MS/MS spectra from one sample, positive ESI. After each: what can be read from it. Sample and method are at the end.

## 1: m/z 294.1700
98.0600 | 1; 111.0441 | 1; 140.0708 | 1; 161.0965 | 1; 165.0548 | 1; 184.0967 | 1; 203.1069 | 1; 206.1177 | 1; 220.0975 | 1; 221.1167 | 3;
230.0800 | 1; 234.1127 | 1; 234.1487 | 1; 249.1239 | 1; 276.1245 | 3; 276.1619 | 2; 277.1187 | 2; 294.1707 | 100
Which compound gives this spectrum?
Composition C16H24NO4+; not identified further. Retention 83 s.
Peak assignments: m/z 98.0600 C5H8NO+ loss of C11H16O3; m/z 111.0441 C6H7O2+ loss of C10H17NO2; m/z 140.0708 C7H10NO2+ loss of C9H14O2; m/z 161.0965 C11H13O+ loss of C5H11NO3; m/z 165.0548 C9H9O3+ loss of C7H15NO; m/z 184.0967 C9H14NO3+ loss of C7H10O; m/z 203.1069 C13H15O2+ loss of C3H9NO2; m/z 206.1177 C12H16NO2+ loss of C4H8O2; m/z 220.0975 C12H14NO3+ loss of C4H10O; m/z 221.1167 C13H17O3+ loss of C3H7NO; m/z 234.1127 C13H16NO3+ loss of C3H8O; m/z 234.1487 C14H20NO2+ loss of C2H4O2; m/z 294.1707 C16H24NO4+ precursor

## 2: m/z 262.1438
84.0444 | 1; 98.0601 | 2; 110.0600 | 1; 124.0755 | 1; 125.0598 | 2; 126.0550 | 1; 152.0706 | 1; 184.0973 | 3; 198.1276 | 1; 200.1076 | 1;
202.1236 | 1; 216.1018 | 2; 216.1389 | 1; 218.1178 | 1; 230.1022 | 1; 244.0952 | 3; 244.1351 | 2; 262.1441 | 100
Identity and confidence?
Composition C15H20NO3+; not identified further. Retention 83 s.
Candidates for C15H19NO3 [M+H]+, with the chance of each: O=C1C=C2C(CCN3C(=O)CC4CCCCC243)CO1 (0.12); none of these (0.88)
Peak assignments: m/z 84.0444 C4H6NO+ loss of C11H14O2; m/z 98.0601 C5H8NO+ loss of C10H12O2; m/z 110.0600 C6H8NO+ loss of C9H12O2; m/z 124.0755 C7H10NO+ loss of C8H10O2; m/z 125.0598 C7H9O2+ loss of C8H11NO; m/z 126.0550 C6H8NO2+ loss of C9H12O; m/z 152.0706 C8H10NO2+ loss of C7H10O; m/z 184.0973 C9H14NO3+ loss of C6H6; m/z 198.1276 C14H16N+ loss of CH2O2 + H2O; m/z 200.1076 C13H14NO+ loss of C2H6O2; m/z 202.1236 C13H16NO+ loss of C2H4O2; m/z 216.1018 C13H14NO2+ loss of C2H6O; m/z 216.1389 C14H18NO+ loss of CH2O2; m/z 218.1178 C13H16NO2+ loss of C2H4O; m/z 262.1441 C15H20NO3+ precursor

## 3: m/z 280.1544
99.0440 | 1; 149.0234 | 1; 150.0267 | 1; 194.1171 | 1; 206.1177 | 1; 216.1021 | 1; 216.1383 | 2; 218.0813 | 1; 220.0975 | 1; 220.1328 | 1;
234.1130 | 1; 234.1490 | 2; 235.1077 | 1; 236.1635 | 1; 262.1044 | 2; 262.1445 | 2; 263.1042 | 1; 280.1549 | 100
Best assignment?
Composition C15H22NO4+; not identified further. Retention 85 s.
Peak assignments: m/z 99.0440 C5H7O2+ loss of C10H15NO2; m/z 149.0234 C8H5O3+ loss of C7H17NO; m/z 194.1171 C11H16NO2+ loss of C4H6O2; m/z 206.1177 C12H16NO2+ loss of C3H6O2; m/z 216.1021 C13H14NO2+ loss of C2H8O2; m/z 216.1383 C14H18NO+ loss of CH2O2 + H2O; m/z 218.0813 C12H12NO3+ loss of C3H10O; m/z 220.0975 C12H14NO3+ loss of C3H8O; m/z 220.1328 C13H18NO2+ loss of C2H4O2; m/z 234.1130 C13H16NO3+ loss of C2H6O; m/z 234.1490 C14H20NO2+ loss of CH2O2; m/z 262.1445 C15H20NO3+ loss of H2O; m/z 280.1549 C15H22NO4+ precursor

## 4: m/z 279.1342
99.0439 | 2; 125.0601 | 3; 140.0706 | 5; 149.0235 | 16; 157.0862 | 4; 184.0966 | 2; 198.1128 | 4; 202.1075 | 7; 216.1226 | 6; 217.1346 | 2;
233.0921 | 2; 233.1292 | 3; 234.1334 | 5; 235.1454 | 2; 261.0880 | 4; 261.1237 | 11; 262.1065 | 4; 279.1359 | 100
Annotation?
Composition C14H19N2O4+; not identified further. Retention 86 s.
Peak assignments: m/z 99.0439 C5H7O2+ loss of C9H12N2O2; m/z 125.0601 C7H9O2+ loss of C7H10N2O2; m/z 140.0706 C7H10NO2+ loss of C7H9NO2; m/z 149.0235 C8H5O3+ loss of C6H14N2O; m/z 157.0862 C8H13O3+ loss of C6H6N2O; m/z 184.0966 C9H14NO3+ loss of C5H5NO; m/z 198.1128 C10H16NO3+ loss of C4H3NO; m/z 202.1075 C9H16NO4+ loss of C5H3N; m/z 217.1346 C13H17N2O+ loss of CH2O3; m/z 233.0921 C12H13N2O3+ loss of C2H6O; m/z 233.1292 C13H17N2O2+ loss of CH2O2; m/z 261.1237 C14H17N2O3+ loss of H2O; m/z 279.1359 C14H19N2O4+ precursor

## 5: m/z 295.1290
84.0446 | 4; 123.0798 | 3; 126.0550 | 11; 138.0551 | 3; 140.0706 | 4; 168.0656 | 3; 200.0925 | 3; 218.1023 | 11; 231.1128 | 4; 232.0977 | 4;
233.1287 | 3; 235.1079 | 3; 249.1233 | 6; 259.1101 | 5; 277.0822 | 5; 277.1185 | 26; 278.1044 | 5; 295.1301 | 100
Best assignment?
Composition C14H19N2O5+; not identified further. Retention 87 s.
Peak assignments: m/z 84.0446 C4H6NO+; m/z 123.0798 C8H11O+ loss of C6H8N2O4; m/z 126.0550 C6H8NO2+ loss of C8H11NO3; m/z 138.0551 C7H8NO2+ loss of C7H11NO3; m/z 140.0706 C7H10NO2+ loss of C7H9NO3; m/z 168.0656 C8H10NO3+ loss of C6H9NO2; m/z 200.0925 C9H14NO4+ loss of C5H5NO; m/z 218.1023 C9H16NO5+ loss of C5H3N; m/z 231.1128 C13H15N2O2+ loss of CH2O2 + H2O; m/z 232.0977 C13H14NO3+ loss of CH5NO2; m/z 233.1287 C13H17N2O2+ loss of CH2O3; m/z 235.1079 C12H15N2O3+ loss of C2H4O2; m/z 249.1233 C13H17N2O3+ loss of CH2O2; m/z 277.1185 C14H17N2O4+ loss of H2O; m/z 295.1301 C14H19N2O5+ precursor

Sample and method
Source given for the study: Ocean Environmental Samples
Instrument: Q Exactive
Study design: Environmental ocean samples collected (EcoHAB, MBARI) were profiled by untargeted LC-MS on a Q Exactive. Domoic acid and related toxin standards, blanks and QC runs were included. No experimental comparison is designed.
Sample metadata: method: Q Exactive
Title: 220420 EcoHABMBARI0421 EnvMetabOrbi
